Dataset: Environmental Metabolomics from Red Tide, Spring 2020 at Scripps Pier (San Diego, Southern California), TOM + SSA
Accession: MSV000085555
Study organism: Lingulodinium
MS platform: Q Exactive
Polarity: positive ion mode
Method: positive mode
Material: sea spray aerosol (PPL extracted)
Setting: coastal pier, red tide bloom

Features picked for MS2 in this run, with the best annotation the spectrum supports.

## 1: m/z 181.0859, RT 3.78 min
135.081:100[C9H11O+ (loss of CH2O2)] 153.091:48[C9H13O2+ (loss of CO)] 181.086:45[C10H13O3+ precursor] 93.070:44[C7H9+ (loss of C3H4O3)] 111.081:34[C7H11O+ (loss of C3H2O2)] 139.075:34[C8H11O2+ (loss of C2H2O)] 107.086:28[C8H11+ (loss of C2H2O3)] 163.075:22[C10H11O2+ (loss of H2O)] 121.101:18 79.055:18[C6H7+] 121.065:17[C8H9O+ (loss of C2H4O2)] 117.070:15[C9H9+ (loss of CH2O2 + H2O)] 91.055:14[C7H7+ (loss of C3H6O3)] 81.071:13[C6H9+] 109.102:13[C8H13+ (loss of C2O3)] 123.081:11[C8H11O+ (loss of C2H2O2)] 95.050:11[C6H7O+ (loss of C4H6O2)] 163.112:9
What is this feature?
Ion formula C10H13O3+; adduct and structure open. Confidence 1.00.

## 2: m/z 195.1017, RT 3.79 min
149.096:100[C10H13O+ (loss of CH2O2)] 177.091:97[C11H13O2+ (loss of H2O)] 135.081:94[C9H11O+ (loss of C2H4O2)] 195.102:91[C11H15O3+ precursor] 107.086:71[C8H11+ (loss of C3H4O3)] 95.050:67[C6H7O+] 138.066:55 137.060:55[C8H9O2+ (loss of C3H6O)] 93.070:45[C7H9+] 153.091:43[C9H13O2+ (loss of C2H2O)] 121.065:43[C8H9O+ (loss of C3H6O2)] 99.045:42[C5H7O2+ (loss of C6H8O)] 131.086:39[C10H11+ (loss of CH2O2 + H2O)] 109.065:39[C7H9O+ (loss of C4H6O2)] 79.055:27[C6H7+] 121.101:26[C9H13+ (loss of C2H2O3)] 89.060:26 91.055:22[C7H7+]
Which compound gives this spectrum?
Ion formula C11H15O3+; adduct and structure open. Confidence 1.00.

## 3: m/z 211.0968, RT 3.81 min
165.091:100[C10H13O2+ (loss of CH2O2)] 193.086:63[C11H13O3+ (loss of H2O)] 151.075:62[C9H11O2+ (loss of C2H4O2)] 99.045:52[C5H7O2+] 95.050:45[C6H7O+] 211.096:45[C11H15O4+ precursor] 135.081:44[C9H11O+ (loss of C2H4O3)] 147.080:42[C10H11O+ (loss of CH2O2 + H2O)] 123.081:38[C8H11O+ (loss of C3H4O3)] 109.065:37[C7H9O+] 193.122:34 119.086:31[C9H11+ (loss of C2H4O4)] 105.070:26[C8H9+] 93.070:23[C7H9+] 137.059:21 95.086:19[C7H11+] 137.096:19[C9H13O+ (loss of C2H2O3)] 133.101:19[C10H13+ (loss of CH2O4)]
What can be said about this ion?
Ion formula C11H15O4+; adduct and structure open. Confidence 0.99.

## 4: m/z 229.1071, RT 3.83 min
165.091:100[C10H13O2+ (loss of CH2O2 + H2O)] 193.086:63[C11H13O3+ (loss of 2 H2O)] 151.075:51[C9H11O2+ (loss of C2H6O3)] 123.081:49[C8H11O+] 211.096:43[C11H15O4+ (loss of H2O)] 119.086:30[C9H11+] 99.044:30[C5H7O2+] 183.102:28[C10H15O3+ (loss of CH2O2)] 147.081:27[C10H11O+ (loss of CH6O4)] 95.086:27[C7H11+] 109.065:24[C7H9O+] 169.086:23[C9H13O3+ (loss of C2H4O2)] 113.060:19[C6H9O2+] 105.070:18[C8H9+] 95.050:18[C6H7O+] 81.071:17[C6H9+] 229.107:16[C11H17O5+ precursor] 137.096:16[C9H13O+ (loss of C2H4O4)]
Which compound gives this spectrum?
Ion C11H17O5+, likely [M+H]+ of C11H16O5; structure open. Confidence 0.90.

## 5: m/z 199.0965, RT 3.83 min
135.081:100[C9H11O+ (loss of CH2O2 + H2O)] 153.091:84[C9H13O2+ (loss of CH2O2)] 181.086:65[C10H13O3+ (loss of H2O)] 139.075:47[C8H11O2+ (loss of C2H4O2)] 107.086:45[C8H11+ (loss of C2H4O4)] 93.070:41[C7H9+] 111.081:36[C7H11O+ (loss of C3H4O3)] 163.076:27[C10H11O2+ (loss of 2 H2O)] 95.050:23[C6H7O+] 99.045:23 97.065:22[C6H9O+] 199.097:20[C10H15O4+ precursor] 83.050:18 125.096:17[C8H13O+ (loss of C2H2O3)] 121.065:17[C8H9O+ (loss of C2H6O3)] 85.029:13[C4H5O2+] 79.055:13[C6H7+] 81.071:12[C6H9+]
What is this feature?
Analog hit: Hydroxyphenyllactic acid | O=C(O)C(O)Cc1ccc(O)cc1 | [M+H]+ | delta +16.0313 | +CH4. Formula C10H14O4, [M+H]+. The formula is firmer than the structure.

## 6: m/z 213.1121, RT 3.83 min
109.065:100[C7H9O+] 107.086:55[C8H11+] 153.091:43[C9H13O2+ (loss of C2H4O2)] 177.091:41[C11H13O2+ (loss of 2 H2O)] 195.102:34[C11H15O3+ (loss of H2O)] 149.096:33[C10H13O+ (loss of CH2O2 + H2O)] 93.070:32[C7H9+] 135.081:28[C9H11O+ (loss of C2H6O3)] 99.045:27[C5H7O2+] 167.107:22[C10H15O2+ (loss of CH2O2)] 95.050:19[C6H7O+] 137.060:15[C8H9O2+ (loss of C3H8O2)] 111.081:12[C7H11O+] 213.112:12[C11H17O4+ precursor] 167.070:11[C9H11O3+ (loss of C2H6O)] 125.096:11[C8H13O+ (loss of C3H4O3)] 95.086:11[C7H11+] 91.055:10[C7H7+]
What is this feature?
Ion C11H17O4+, likely [M+H]+ of C11H16O4; structure open. Confidence 0.87.

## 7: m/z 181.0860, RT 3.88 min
181.086:100[C10H13O3+ precursor] 135.081:78[C9H11O+ (loss of CH2O2)] 111.081:62[C7H11O+ (loss of C3H2O2)] 153.091:54[C9H13O2+ (loss of CO)] 121.065:50[C8H9O+ (loss of C2H4O2)] 139.076:50[C8H11O2+ (loss of C2H2O)] 121.102:49 93.070:42[C7H9+ (loss of C3H4O3)] 163.076:42[C10H11O2+ (loss of H2O)] 107.086:39[C8H11+ (loss of C2H2O3)] 123.081:26[C8H11O+ (loss of C2H2O2)] 163.112:21 95.050:19[C6H7O+ (loss of C4H6O2)] 79.055:18[C6H7+] 123.044:15[C7H7O2+ (loss of C3H6O)] 111.969:13 91.055:12[C7H7+ (loss of C3H6O3)] 109.065:12[C7H9O+ (loss of C3H4O2)]
Best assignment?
Ion formula C10H13O3+; adduct and structure open. Confidence 1.00. Co-elutes with 5, which gives this ion as a fragment: possibly formed in the source.

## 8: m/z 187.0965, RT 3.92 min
123.081:100[C8H11O+ (loss of CH2O2 + H2O)] 95.086:49[C7H11+ (loss of C2H4O4)] 81.070:29[C6H9+] 151.075:24[C9H11O2+ (loss of 2 H2O)] 141.091:19[C8H13O2+ (loss of CH2O2)] 79.055:16[C6H7+] 105.070:14[C8H9+ (loss of CH6O4)] 169.086:12[C9H13O3+ (loss of H2O)] 187.097:7[C9H15O4+ precursor] 91.055:4[C7H7+ (loss of C2H8O4)] 127.076:4[C7H11O2+ (loss of C2H4O2)] 109.065:4 95.050:2 113.060:2 133.065:2 99.081:2 85.065:2 101.024:2
Best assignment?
Ion formula C9H15O4+; adduct and structure open. Confidence 1.00.

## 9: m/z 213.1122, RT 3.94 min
99.045:100[C5H7O2+] 195.102:30[C11H15O3+ (loss of H2O)] 149.096:29[C10H13O+ (loss of CH2O2 + H2O)] 107.086:28[C8H11+] 177.091:26[C11H13O2+ (loss of 2 H2O)] 153.091:23[C9H13O2+ (loss of C2H4O2)] 135.081:20[C9H11O+ (loss of C2H6O3)] 93.070:18[C7H9+] 167.107:17[C10H15O2+ (loss of CH2O2)] 109.065:17[C7H9O+] 97.065:16[C6H9O+] 95.050:15[C6H7O+] 95.086:13[C7H11+] 213.112:12[C11H17O4+ precursor] 111.081:12[C7H11O+] 167.070:11[C9H11O3+ (loss of C2H6O)] 153.055:10[C8H9O3+ (loss of C3H8O)] 137.060:10[C8H9O2+ (loss of C3H8O2)]
Best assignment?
Ion formula C11H17O4+; adduct and structure open. Confidence 1.00.

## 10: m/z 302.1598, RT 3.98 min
95.050:100[C6H7O+] 153.055:98[C8H9O3+] 249.112:98[C14H17O4+ (loss of 2 H2O + NH3)] 151.076:79[C9H11O2+] 120.053:74 119.049:57[C8H7O+] 267.123:21[C14H19O5+ (loss of H2O + NH3)] 231.102:18[C14H15O3+ (loss of H9NO3)] 149.096:15[C10H13O+] 107.050:14[C7H7O+] 133.065:14[C9H9O+] 189.091:13[C12H13O2+] 99.045:11[C5H7O2+] 109.065:8[C7H9O+] 129.055:8[C6H9O3+] 127.076:7[C7H11O2+] 111.044:7[C6H7O2+] 203.108:6[C13H15O2+ (loss of CH9NO4)]
What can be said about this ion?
Ion C14H24NO6+, likely [M+NH4]+ of C14H20O6; structure open. Confidence 0.97.

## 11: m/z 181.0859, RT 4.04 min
111.081:100[C7H11O+ (loss of C3H2O2)] 135.081:80[C9H11O+ (loss of CH2O2)] 181.086:79[C10H13O3+ precursor] 125.096:79[C8H13O+ (loss of C2O2)] 153.091:75[C9H13O2+ (loss of CO)] 107.086:59[C8H11+ (loss of C2H2O3)] 93.070:49[C7H9+ (loss of C3H4O3)] 121.101:46 123.081:41[C8H11O+ (loss of C2H2O2)] 163.076:37[C10H11O2+ (loss of H2O)] 139.075:37[C8H11O2+ (loss of C2H2O)] 121.065:33[C8H9O+ (loss of C2H4O2)] 163.112:24 79.055:23[C6H7+] 134.997:21 116.986:18 81.071:18[C6H9+] 95.050:17[C6H7O+ (loss of C4H6O2)]
Which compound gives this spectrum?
Ion formula C10H13O3+; adduct and structure open. Confidence 1.00.

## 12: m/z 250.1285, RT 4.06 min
127.076:100[C7H11O2+] 173.081:57[C8H13O4+ (loss of C2H7NO2)] 155.070:31[C8H11O3+ (loss of C2H9NO3)] 109.065:13[C7H9O+] 85.065:8[C5H9O+] 81.070:7[C6H9+] 79.055:2 137.060:1
Identity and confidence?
Ion C10H20NO6+, likely [M+NH4]+ of C10H16O6; structure open. Likely class: Carboxylic acids and derivatives. Confidence 0.98.
Candidates for C10H16O6 [M+NH4]+, with the chance of each: 4-acetyloxyoctanedioic acid, CC(=O)OC(CCCC(=O)O)CCC(=O)O: 0.10; not listed: 0.90

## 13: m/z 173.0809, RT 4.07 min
127.076:100[C7H11O2+ (loss of CH2O2)] 109.065:40[C7H9O+ (loss of CH2O2 + H2O)] 85.065:29[C5H9O+ (loss of C3H4O3)] 81.071:26[C6H9+ (loss of C2H4O4)] 155.070:15[C8H11O3+ (loss of H2O)] 79.055:6[C6H7+ (loss of C2H6O4)] 127.039:6[C6H7O3+ (loss of C2H6O)] 173.081:4[C8H13O4+ precursor] 137.060:4 150.014:3 95.050:3 122.020:3 145.050:1 91.055:1 132.004:1 109.102:1
Which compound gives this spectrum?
Ion formula C8H13O4+; adduct and structure open. Confidence 1.00.

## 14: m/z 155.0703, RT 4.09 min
81.071:100[C6H9+ (loss of C2H2O3)] 109.065:96[C7H9O+ (loss of CH2O2)] 85.065:57[C5H9O+ (loss of C3H2O2)] 155.070:54[C8H11O3+ precursor] 95.050:40[C6H7O+ (loss of C2H4O2)] 79.055:26[C6H7+ (loss of C2H4O3)] 137.060:24[C8H9O2+ (loss of H2O)] 127.076:20[C7H11O2+ (loss of CO)] 113.964:18 91.055:15[C7H7+ (loss of CH2O2 + H2O)] 95.086:11 109.102:11 113.060:7[C6H9O2+ (loss of C2H2O)] 137.096:6 97.065:6[C6H9O+ (loss of C2H2O2)] 131.974:5 93.070:5[C7H9+ (loss of CH2O3)] 90.948:4
Identity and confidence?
Ion formula C8H11O3+; adduct and structure open. Confidence 0.99.

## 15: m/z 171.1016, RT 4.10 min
153.091:100[C9H13O2+ (loss of H2O)] 107.086:95[C8H11+ (loss of CH2O2 + H2O)] 125.096:63[C8H13O+ (loss of CH2O2)] 79.055:60[C6H7+ (loss of C3H8O3)] 97.065:45 111.081:34[C7H11O+ (loss of C2H4O2)] 135.081:23[C9H11O+ (loss of 2 H2O)] 93.070:20[C7H9+ (loss of C2H6O3)] 88.953:13 171.102:13[C9H15O3+ precursor] 111.045:11 83.086:8[C6H11+ (loss of C3H4O3)] 95.050:8 81.071:7[C6H9+ (loss of C3H6O3)] 83.050:6 125.060:6[C7H9O2+ (loss of C2H6O)] 109.065:5 109.102:4[C8H13+ (loss of CH2O3)]
Which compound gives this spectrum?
Level 3: related to the [M+H]+ ion of 3-phenyllactic acid, O=C(O)C(O)Cc1ccccc1, with +H4 (+4.0313 Da). That gives C9H14O3 ([M+H]+). The link is tentative.

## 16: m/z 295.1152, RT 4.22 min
295.116:100[C13H20NaO6+ precursor] 277.106:12[C13H18NaO5+ (loss of H2O)] 277.143:6 263.089:4[C12H16NaO5+ (loss of CH4O)] 99.045:4[C5H7O2+] 90.977:4 233.115:4[C12H18NaO3+ (loss of CH2O3)] 235.095:4[C11H16NaO4+ (loss of C2H4O2)] 249.112:4 95.050:3[C6H7O+] 179.070:3 251.126:3[C12H20NaO4+ (loss of CO2)] 231.102:3 97.065:3[C6H9O+] 109.065:3[C7H9O+] 193.085:3 151.075:3[C9H11O2+] 221.080:3[C10H14NaO4+ (loss of C3H6O2)]
What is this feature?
Ion formula C13H20NaO6+; adduct and structure open. Confidence 0.91.

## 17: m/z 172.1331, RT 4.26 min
109.102:100[C8H13+ (loss of CH5NO2)] 155.107:19[C9H15O2+ (loss of NH3)] 119.086:9[C9H11+ (loss of 2 H2O + NH3)] 95.086:7[C7H11+ (loss of C2H7NO2)] 137.096:6[C9H13O+ (loss of H2O + NH3)] 81.071:6[C6H9+ (loss of C3H9NO2)] 83.086:5[C6H11+ (loss of C3H7NO2)] 111.081:5[C7H11O+ (loss of C2H7NO)] 148.977:5 130.967:4 91.055:3 93.070:3 126.100:3 172.133:3[C9H18NO2+ precursor] 112.084:2 85.065:2 154.095:2 108.089:2
Which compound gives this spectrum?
Ion C9H18NO2+, likely [M+NH4]+ of C9H14O2; structure open. Confidence 0.83.

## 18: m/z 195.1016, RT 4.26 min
137.060:100[C8H9O2+ (loss of C3H6O)] 149.096:85[C10H13O+ (loss of CH2O2)] 195.102:74[C11H15O3+ precursor] 135.081:66[C9H11O+ (loss of C2H4O2)] 177.091:62[C11H13O2+ (loss of H2O)] 107.086:52[C8H11+ (loss of C3H4O3)] 153.091:47[C9H13O2+ (loss of C2H2O)] 93.070:40[C7H9+] 138.066:36 121.101:30[C9H13+ (loss of C2H2O3)] 135.117:28 95.050:27[C6H7O+] 109.065:27[C7H9O+ (loss of C4H6O2)] 99.045:27[C5H7O2+ (loss of C6H8O)] 131.086:25[C10H11+ (loss of CH2O2 + H2O)] 81.071:22[C6H9+] 111.081:21[C7H11O+ (loss of C4H4O2)] 89.060:20
What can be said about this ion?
Ion formula C11H15O3+; adduct and structure open. Confidence 1.00.

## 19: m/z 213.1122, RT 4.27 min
113.060:100[C6H9O2+] 149.096:60[C10H13O+ (loss of CH2O2 + H2O)] 195.102:52[C11H15O3+ (loss of H2O)] 177.091:48[C11H13O2+ (loss of 2 H2O)] 107.086:45[C8H11+] 153.091:39[C9H13O2+ (loss of C2H4O2)] 167.107:36[C10H15O2+ (loss of CH2O2)] 95.050:29[C6H7O+] 93.070:28[C7H9+] 99.045:28[C5H7O2+] 109.065:26[C7H9O+] 135.081:25[C9H11O+ (loss of C2H6O3)] 111.081:20[C7H11O+] 105.034:19[C7H5O+] 85.066:18[C5H9O+] 121.101:17[C9H13+ (loss of C2H4O4)] 97.065:17[C6H9O+] 139.075:16[C8H11O2+ (loss of C3H6O2)]
Best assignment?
Ion formula C11H17O4+; adduct and structure open. Confidence 1.00.

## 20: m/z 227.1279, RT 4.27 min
191.107:100[C12H15O2+ (loss of 2 H2O)] 99.045:73[C5H7O2+] 149.096:66[C10H13O+ (loss of C2H6O3)] 209.117:52[C12H17O3+ (loss of H2O)] 95.050:44[C6H7O+] 90.977:41 163.112:31[C11H15O+ (loss of CH2O2 + H2O)] 107.086:30[C8H11+] 109.065:28[C7H9O+] 167.070:28[C9H11O3+ (loss of C3H8O)] 100.113:27 121.102:27[C9H13+] 145.101:25[C11H13+ (loss of CH6O4)] 181.086:22[C10H13O3+ (loss of C2H6O)] 181.122:21[C11H17O2+ (loss of CH2O2)] 167.107:21[C10H15O2+ (loss of C2H4O2)] 227.127:20[C12H19O4+ precursor] 93.070:19[C7H9+]
What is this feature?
Ion C12H19O4+, likely [M+H]+ of C12H18O4; structure open. Confidence 0.92.

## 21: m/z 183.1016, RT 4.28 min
137.096:100[C9H13O+ (loss of CH2O2)] 141.091:95[C8H13O2+ (loss of C2H2O)] 123.081:91[C8H11O+ (loss of C2H4O2)] 95.086:85[C7H11+ (loss of C3H4O3)] 165.091:84[C10H13O2+ (loss of H2O)] 183.102:73[C10H15O3+ precursor] 113.964:59 99.045:45[C5H7O2+ (loss of C5H8O)] 155.107:40[C9H15O2+ (loss of CO)] 119.086:34[C9H11+ (loss of CH2O2 + H2O)] 147.081:23[C10H11O+ (loss of 2 H2O)] 109.102:21[C8H13+ (loss of C2H2O3)] 81.071:21[C6H9+] 85.065:19[C5H9O+ (loss of C5H6O2)] 83.050:17[C5H7O+] 93.070:17[C7H9+ (loss of C3H6O3)] 109.065:16[C7H9O+ (loss of C3H6O2)] 131.974:15
Which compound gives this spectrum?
Ion formula C10H15O3+; adduct and structure open. Confidence 1.00.

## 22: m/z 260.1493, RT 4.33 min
165.091:100[C10H13O2+ (loss of C2H9NO3)] 225.112:51[C12H17O4+ (loss of H2O + NH3)] 153.055:24 109.065:23[C7H9O+] 179.107:16[C11H15O2+ (loss of CH7NO3)] 207.102:11[C12H15O3+ (loss of 2 H2O + NH3)] 107.050:7[C7H7O+] 161.096:5[C11H13O+ (loss of CH9NO4)] 243.123:5[C12H19O5+ (loss of NH3)] 119.086:3 99.045:3 189.091:3 197.117:2 137.096:2 111.044:2 147.080:2 95.050:2 183.102:1
Annotation?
Ion formula C12H22NO5+; adduct and structure open. This ion alone may not settle the call. Confidence 0.93.

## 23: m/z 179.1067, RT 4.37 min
179.107:100[C11H15O2+ precursor] 119.086:16[C9H11+ (loss of C2H4O2)] 133.101:16[C10H13+ (loss of CH2O2)] 105.070:13[C8H9+ (loss of C3H6O2)] 161.096:12[C11H13O+ (loss of H2O)] 121.065:11[C8H9O+ (loss of C3H6O)] 137.096:11[C9H13O+ (loss of C2H2O)] 164.040:10 91.055:9[C7H7+ (loss of C4H8O2)] 151.112:7[C10H15O+ (loss of CO)] 95.050:6[C6H7O+ (loss of C5H8O)] 161.060:6 109.065:6[C7H9O+ (loss of C4H6O)] 107.086:6[C8H11+ (loss of C3H4O2)] 93.070:6[C7H9+ (loss of C4H6O2)] 141.055:6 151.076:6[C9H11O2+ (loss of C2H4)] 137.060:6[C8H9O2+ (loss of C3H6)]
Identity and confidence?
Ion formula C11H15O2+; adduct and structure open. May be an in-source fragment. Confidence 1.00.

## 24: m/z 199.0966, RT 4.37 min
181.086:100[C10H13O3+ (loss of H2O)] 135.081:61[C9H11O+ (loss of CH2O2 + H2O)] 153.091:39[C9H13O2+ (loss of CH2O2)] 163.075:30[C10H11O2+ (loss of 2 H2O)] 107.086:29[C8H11+ (loss of C2H4O4)] 139.075:22[C8H11O2+ (loss of C2H4O2)] 199.096:16[C10H15O4+ precursor] 93.070:16[C7H9+] 117.070:12 95.050:12[C6H7O+] 111.081:11[C7H11O+ (loss of C3H4O3)] 111.044:11[C6H7O2+ (loss of C4H8O2)] 97.065:10[C6H9O+] 125.096:10[C8H13O+ (loss of C2H2O3)] 109.102:10[C8H13+ (loss of C2H2O4)] 121.065:9[C8H9O+ (loss of C2H6O3)] 135.117:9 85.029:8[C4H5O2+]
Which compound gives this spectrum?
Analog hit: Loliolide | CC1(C)CC(O)CC2(C)OC(=O)C=C12 | [M+H]+ | delta +1.9793 | +O -CH2. Ion C10H15O4+, neutral C10H14O4. Treat the relationship as a lead only.

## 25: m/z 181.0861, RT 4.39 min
135.081:100[C9H11O+ (loss of CH2O2)] 181.086:75[C10H13O3+ precursor] 107.086:53[C8H11+ (loss of C2H2O3)] 121.101:46 163.075:35[C10H11O2+ (loss of H2O)] 123.081:32[C8H11O+ (loss of C2H2O2)] 117.070:31[C9H9+ (loss of CH2O2 + H2O)] 93.070:31[C7H9+ (loss of C3H4O3)] 163.112:25 121.065:23[C8H9O+ (loss of C2H4O2)] 139.075:21[C8H11O2+ (loss of C2H2O)] 153.091:21[C9H13O2+ (loss of CO)] 79.055:18[C6H7+] 111.969:16 135.117:15 111.081:14[C7H11O+ (loss of C3H2O2)] 95.050:13[C6H7O+ (loss of C4H6O2)] 83.050:13[C5H7O+ (loss of C5H6O2)]
Which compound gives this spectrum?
Ion formula C10H13O3+; adduct and structure open. Confidence 1.00.

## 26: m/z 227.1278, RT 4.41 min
191.107:100[C12H15O2+ (loss of 2 H2O)] 105.070:80[C8H9+] 95.050:56[C6H7O+] 149.096:51[C10H13O+ (loss of C2H6O3)] 163.112:49[C11H15O+ (loss of CH2O2 + H2O)] 99.045:48[C5H7O2+] 209.117:41[C12H17O3+ (loss of H2O)] 145.101:41[C11H13+ (loss of CH6O4)] 90.977:33 123.081:29[C8H11O+] 167.070:27[C9H11O3+ (loss of C3H8O)] 151.075:26[C9H11O2+ (loss of C3H8O2)] 107.086:26[C8H11+] 181.122:24[C11H17O2+ (loss of CH2O2)] 121.101:24[C9H13+] 227.127:24[C12H19O4+ precursor] 181.086:23[C10H13O3+ (loss of C2H6O)] 109.065:22[C7H9O+]
Which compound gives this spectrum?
Ion C12H19O4+, likely [M+H]+ of C12H18O4; structure open. Confidence 0.92.

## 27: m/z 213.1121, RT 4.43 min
149.096:100[C10H13O+ (loss of CH2O2 + H2O)] 195.102:84[C11H15O3+ (loss of H2O)] 99.045:64[C5H7O2+] 107.086:62[C8H11+] 167.107:58[C10H15O2+ (loss of CH2O2)] 153.091:58[C9H13O2+ (loss of C2H4O2)] 111.044:56[C6H7O2+] 177.091:51[C11H13O2+ (loss of 2 H2O)] 109.065:51[C7H9O+] 121.101:43[C9H13+ (loss of C2H4O4)] 93.070:41[C7H9+] 97.065:39[C6H9O+] 135.081:39[C9H11O+ (loss of C2H6O3)] 95.050:36[C6H7O+] 111.081:33[C7H11O+] 95.086:29[C7H11+] 139.075:29[C8H11O2+ (loss of C3H6O2)] 137.060:26[C8H9O2+ (loss of C3H8O2)]
What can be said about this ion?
Ion C11H17O4+, likely [M+H]+ of C11H16O4; structure open. Confidence 0.89.

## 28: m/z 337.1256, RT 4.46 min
337.127:100[C15H22NaO7+ precursor] 319.117:7[C15H20NaO6+ (loss of H2O)] 221.079:6[C10H14NaO4+] 277.107:4[C15H17O5+ (loss of H5NaO2)] 319.154:3 99.045:3[C5H7O2+] 293.137:3[C14H22NaO5+ (loss of CO2)] 207.101:3[C10H16NaO3+] 109.065:3[C7H9O+] 81.071:2[C6H9+] 125.060:2[C7H9O2+] 279.121:2[C13H20NaO5+ (loss of C2H2O2)] 151.076:2[C9H11O2+] 235.094:2[C11H16NaO4+] 195.064:2[C8H12NaO4+] 97.066:2[C6H9O+] 291.121:2[C14H20NaO5+ (loss of CH2O2)] 123.081:2[C8H11O+]
What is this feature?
Ion C15H22NaO7+, likely [M+Na]+ of C15H22O7; structure open. Confidence 0.95.
Candidates for C15H22O7 [M+Na]+, with the chance of each: CC1CCC2(O)C(C)C(=O)OC3OC4(C)CCC1(O)C32OO4: 0.15; not listed: 0.85

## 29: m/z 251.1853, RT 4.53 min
117.091:100[C6H13O2+] 251.185:17[C12H27O5+ precursor] 175.133:13[C9H19O3+ (loss of C3H8O2)] 193.084:12 233.117:11 191.107:9 205.122:7 99.081:6[C6H11O+] 149.096:6[C10H13O+] 233.154:5 187.112:5 95.050:5[C6H7O+] 81.071:5[C6H9+] 99.045:5[C5H7O2+] 135.080:5[C9H11O+] 205.086:5 191.069:5 145.101:5
Which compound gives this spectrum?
Ion C12H27O5+, likely [M+H]+ of C12H26O5; structure open. Likely class: Organooxygen compounds. Confidence 0.97.
Candidates for C12H26O5 [M+H]+, with the chance of each: Tetrapropylene glycol, CC(O)COC(C)COC(C)COC(C)CO: 0.16; 3-[3-[3-(3-hydroxypropoxy)propoxy]propoxy]propan-1-ol, OCCCOCCCOCCCOCCCO: 0.07; CC(O)COC(C)COCC(C)OCC(C)O: 0.06; CC(O)COCC(C)OC(C)COCC(C)O: 0.04; not listed: 0.67
